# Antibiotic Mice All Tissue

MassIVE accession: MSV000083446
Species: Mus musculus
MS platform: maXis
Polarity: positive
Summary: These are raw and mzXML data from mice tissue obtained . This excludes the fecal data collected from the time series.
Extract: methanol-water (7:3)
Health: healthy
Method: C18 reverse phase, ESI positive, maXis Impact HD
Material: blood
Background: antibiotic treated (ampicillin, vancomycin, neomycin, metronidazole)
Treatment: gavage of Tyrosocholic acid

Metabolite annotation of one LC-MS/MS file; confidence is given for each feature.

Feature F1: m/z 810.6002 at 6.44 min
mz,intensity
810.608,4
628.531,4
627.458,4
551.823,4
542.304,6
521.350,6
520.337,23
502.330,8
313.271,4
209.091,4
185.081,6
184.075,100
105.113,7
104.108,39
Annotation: Fragments are those of a phosphatidylcholine. Mass fits PC 38:4, C46H84NO8P, as [M+H]+. Sum composition; the individual chains are not resolved.
Peak assignments: 104.108 C5H14NO+; 185.081 C9H13O4+; 313.271 C19H37O3+; 502.330 C26H49NO6P+; 520.337 C26H51NO7P+; 628.531 C40H70NO4+; 810.608 C46H85NO8P+ (precursor)

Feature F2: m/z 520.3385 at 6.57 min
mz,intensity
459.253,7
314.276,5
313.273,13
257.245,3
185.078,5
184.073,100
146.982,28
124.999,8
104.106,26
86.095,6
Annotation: The ion is C26H51NO7P+. Class: Glycerophospholipids. Estimated probability 1.00.
Peak assignments: 86.095 C5H12N+; 104.106 C5H14NO+; 124.999 C2H6O4P+; 313.273 C19H37O3+

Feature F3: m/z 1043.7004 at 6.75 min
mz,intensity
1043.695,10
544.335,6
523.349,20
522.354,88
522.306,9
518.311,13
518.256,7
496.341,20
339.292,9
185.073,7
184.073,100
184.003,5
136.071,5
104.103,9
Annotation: The ion is C52H105N2O14P2+. Class: Glycerophospholipids. Estimated probability 0.90.

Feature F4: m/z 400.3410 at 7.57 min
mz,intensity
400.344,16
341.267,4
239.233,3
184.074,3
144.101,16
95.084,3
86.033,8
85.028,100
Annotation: The ion is C23H46NO4+. Class: Fatty Acyls. Estimated probability 1.00.
Peak assignments: 85.028 C4H5O2+; 144.101 C7H14NO2+; 341.267 C20H37O4+; 400.344 C23H46NO4+ (precursor)

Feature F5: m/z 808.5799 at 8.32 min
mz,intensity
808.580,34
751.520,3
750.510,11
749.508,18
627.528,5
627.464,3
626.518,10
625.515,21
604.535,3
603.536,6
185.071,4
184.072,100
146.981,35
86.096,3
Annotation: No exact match. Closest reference: PC 36:1 ([M+Na]+ 810.5983), shifted by -2.0157 (-H2). Likely C44H84NO8P, observed as [M+Na]+. The formula is firmer than the structure.
Peak assignments: 146.981 C2H5NaO4P+; 603.536 C39H71O4+; 749.508 C41H75NaO8P+; 750.510 C41H76NaO8P+•; 808.580 C44H84NNaO8P+ (precursor)

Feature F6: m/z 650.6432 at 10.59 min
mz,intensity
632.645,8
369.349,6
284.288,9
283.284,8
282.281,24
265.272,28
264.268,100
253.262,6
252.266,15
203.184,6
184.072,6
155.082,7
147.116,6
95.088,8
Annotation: Level 3: Cer 18:1;O2/24:0 | C42H83NO3 | [M+H]+. Double-bond positions are not determined.
Peak assignments: 147.116 C11H15+; 252.266 C17H34N+; 264.268 C18H34N+
